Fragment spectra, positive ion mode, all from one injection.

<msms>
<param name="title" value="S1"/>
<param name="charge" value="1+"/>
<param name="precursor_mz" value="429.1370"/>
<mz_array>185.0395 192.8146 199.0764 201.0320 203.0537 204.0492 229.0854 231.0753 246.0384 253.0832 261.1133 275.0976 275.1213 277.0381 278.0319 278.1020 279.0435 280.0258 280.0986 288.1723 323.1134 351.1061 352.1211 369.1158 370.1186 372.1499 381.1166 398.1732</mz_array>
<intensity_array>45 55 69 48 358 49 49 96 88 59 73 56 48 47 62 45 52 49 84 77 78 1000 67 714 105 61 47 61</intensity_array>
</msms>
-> The ion is C17H26NaO11+. RT = 2.5 min

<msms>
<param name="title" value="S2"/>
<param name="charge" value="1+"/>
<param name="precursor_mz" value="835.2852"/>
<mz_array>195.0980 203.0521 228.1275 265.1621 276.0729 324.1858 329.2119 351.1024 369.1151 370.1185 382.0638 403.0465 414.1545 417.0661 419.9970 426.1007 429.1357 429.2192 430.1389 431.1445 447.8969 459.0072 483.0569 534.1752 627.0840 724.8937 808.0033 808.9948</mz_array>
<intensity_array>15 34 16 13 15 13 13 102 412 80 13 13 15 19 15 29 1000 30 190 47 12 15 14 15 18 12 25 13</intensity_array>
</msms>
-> Fragment formulas: 429.1357 C17H26NaO11+, 369.1151 C15H22NaO9+, 351.1024 C24H15O3+. The ion is C34H52NaO22+. RT = 2.6 min

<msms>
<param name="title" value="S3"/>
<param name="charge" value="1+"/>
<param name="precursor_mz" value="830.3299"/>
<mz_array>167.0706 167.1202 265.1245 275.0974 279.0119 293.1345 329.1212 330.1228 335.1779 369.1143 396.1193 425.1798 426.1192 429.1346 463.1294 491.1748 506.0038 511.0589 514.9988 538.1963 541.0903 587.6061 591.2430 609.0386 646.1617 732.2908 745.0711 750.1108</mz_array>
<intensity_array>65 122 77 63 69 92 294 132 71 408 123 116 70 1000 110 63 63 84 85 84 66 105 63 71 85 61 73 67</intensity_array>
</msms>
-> The ion is C34H56NO22+. This ion alone may not settle the call. RT = 2.6 min

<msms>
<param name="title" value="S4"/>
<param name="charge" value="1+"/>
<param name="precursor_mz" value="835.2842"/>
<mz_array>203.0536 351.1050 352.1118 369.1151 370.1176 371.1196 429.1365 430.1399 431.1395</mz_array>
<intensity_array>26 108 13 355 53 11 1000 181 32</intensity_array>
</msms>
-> Peaks explained: 429.1365 C17H26NaO11+, 369.1151 C15H22NaO9+, 351.1050 C15H20NaO8+. The ion is C34H52NaO22+. RT = 2.7 min

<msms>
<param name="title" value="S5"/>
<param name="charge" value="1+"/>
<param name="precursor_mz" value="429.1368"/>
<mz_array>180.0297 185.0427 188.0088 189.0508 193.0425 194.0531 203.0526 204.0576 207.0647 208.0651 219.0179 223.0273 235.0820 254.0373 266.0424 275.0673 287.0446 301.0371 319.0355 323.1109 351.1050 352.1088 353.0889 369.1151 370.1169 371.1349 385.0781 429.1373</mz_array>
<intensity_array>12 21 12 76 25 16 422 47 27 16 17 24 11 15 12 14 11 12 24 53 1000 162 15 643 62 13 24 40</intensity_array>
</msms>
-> Putatively 8-O-acetylharpagide (C17H26O11, [M+Na]+): CC(=O)OC1(C)CC(O)C2(O)C=COC(OC3OC(CO)C(O)C(O)C3O)C12 Stereochemistry is not determined. May be an in-source fragment of S4. RT = 2.7 min

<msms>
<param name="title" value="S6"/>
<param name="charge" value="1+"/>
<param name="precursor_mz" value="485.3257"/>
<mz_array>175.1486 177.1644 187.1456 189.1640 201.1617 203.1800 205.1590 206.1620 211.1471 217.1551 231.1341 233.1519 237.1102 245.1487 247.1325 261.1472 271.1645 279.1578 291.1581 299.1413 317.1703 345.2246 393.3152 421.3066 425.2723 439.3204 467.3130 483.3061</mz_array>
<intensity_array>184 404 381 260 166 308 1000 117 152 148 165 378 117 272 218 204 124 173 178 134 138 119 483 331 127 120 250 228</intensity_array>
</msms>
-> The ion is C30H45O5+. RT = 4.9 min

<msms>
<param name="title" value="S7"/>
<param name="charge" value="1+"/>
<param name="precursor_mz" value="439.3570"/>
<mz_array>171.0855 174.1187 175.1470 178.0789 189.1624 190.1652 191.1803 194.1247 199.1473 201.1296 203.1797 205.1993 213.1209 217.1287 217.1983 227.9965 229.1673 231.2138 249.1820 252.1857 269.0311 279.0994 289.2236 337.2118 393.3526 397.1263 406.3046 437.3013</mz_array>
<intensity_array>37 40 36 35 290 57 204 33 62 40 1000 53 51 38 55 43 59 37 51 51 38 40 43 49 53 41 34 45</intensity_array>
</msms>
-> Assigned ions: 203.1797 C15H23+, 199.1473 C15H19+. The ion is C30H47O2+. Likely class: Prenol lipids. RT = 6.3 min

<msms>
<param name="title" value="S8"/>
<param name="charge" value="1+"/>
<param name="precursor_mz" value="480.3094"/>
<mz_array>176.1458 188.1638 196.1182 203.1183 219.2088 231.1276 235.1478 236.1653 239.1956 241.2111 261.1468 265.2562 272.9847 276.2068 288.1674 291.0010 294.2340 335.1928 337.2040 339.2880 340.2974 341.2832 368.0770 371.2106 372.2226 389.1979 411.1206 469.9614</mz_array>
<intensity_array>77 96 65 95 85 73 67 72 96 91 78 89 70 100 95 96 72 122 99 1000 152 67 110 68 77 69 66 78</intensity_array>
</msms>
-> Fragments are those of a lysophosphatidylethanolamine. Mass fits LPE 18:1, C23H46NO7P, as [M+H]+. The chain is known only by its carbons and double bonds. RT = 6.6 min

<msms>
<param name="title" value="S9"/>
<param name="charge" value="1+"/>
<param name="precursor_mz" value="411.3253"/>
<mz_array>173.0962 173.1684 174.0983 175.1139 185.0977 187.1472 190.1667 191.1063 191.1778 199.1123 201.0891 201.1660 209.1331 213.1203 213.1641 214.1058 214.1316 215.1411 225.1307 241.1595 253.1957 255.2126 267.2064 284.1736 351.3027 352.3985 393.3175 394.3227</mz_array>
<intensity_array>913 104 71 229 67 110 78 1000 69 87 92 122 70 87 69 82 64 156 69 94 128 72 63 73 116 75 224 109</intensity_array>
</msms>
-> Peaks explained: 351.3027 C26H39+, 253.1957 C19H25+, 191.1063 C12H15O2+, 173.0962 C12H13O+. The ion is C28H43O2+. RT = 8.5 min.
Structure candidates, most likely first: Ergosterol peroxide, CC(C)C(C)C=CC(C)C1CCC2C1(C)CCC1C23C=CC2(CC(O)CCC12C)OO3 as [M+H-H2O]+: 30% | cyathisterone, CC(C)C(C)C=CC(C)C1CCC2C3=CC(=O)C4CC(=O)CCC4(C)C3CCC21C as [M+H]+: 10% | (6alpha,22E)-6-Hydroxy-4,7,22-ergostatrien-3-one, CC(C)C(C)C=CC(C)C1CCC2C3=CC(O)C4=CC(=O)CCC4(C)C3CCC21C as [M+H]+: 10% | other: 50%

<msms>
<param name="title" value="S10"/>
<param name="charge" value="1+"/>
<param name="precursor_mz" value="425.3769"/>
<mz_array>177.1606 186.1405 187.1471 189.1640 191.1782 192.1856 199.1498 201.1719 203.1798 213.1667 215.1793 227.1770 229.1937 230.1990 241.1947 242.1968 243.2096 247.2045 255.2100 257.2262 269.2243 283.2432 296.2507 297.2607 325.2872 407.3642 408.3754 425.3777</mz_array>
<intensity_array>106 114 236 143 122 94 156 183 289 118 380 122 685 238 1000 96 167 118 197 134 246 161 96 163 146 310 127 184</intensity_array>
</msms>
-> The ion is C30H49O+. RT = 8.6 min

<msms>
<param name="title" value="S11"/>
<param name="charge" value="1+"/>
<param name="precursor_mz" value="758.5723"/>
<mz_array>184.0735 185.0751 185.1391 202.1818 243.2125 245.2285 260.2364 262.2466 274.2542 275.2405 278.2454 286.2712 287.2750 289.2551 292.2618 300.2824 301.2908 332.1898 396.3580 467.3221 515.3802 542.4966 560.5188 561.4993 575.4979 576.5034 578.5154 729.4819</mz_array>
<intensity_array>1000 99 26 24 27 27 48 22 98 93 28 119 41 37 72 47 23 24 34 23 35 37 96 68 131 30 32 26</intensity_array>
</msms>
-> phosphatidylcholine; PC 34:2; C42H80NO8P; [M+H]+. RT = 9.0 min

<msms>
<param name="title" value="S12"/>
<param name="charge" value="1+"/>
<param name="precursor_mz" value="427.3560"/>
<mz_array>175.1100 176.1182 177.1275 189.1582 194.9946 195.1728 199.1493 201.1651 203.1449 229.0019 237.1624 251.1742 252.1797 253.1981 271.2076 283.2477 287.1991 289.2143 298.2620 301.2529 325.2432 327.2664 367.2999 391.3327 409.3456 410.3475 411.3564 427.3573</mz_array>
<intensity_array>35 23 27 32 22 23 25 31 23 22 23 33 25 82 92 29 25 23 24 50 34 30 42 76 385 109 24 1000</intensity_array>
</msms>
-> The ion is C29H47O2+. RT = 9.3 min

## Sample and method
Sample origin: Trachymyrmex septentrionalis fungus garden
Acquired on: maXis
This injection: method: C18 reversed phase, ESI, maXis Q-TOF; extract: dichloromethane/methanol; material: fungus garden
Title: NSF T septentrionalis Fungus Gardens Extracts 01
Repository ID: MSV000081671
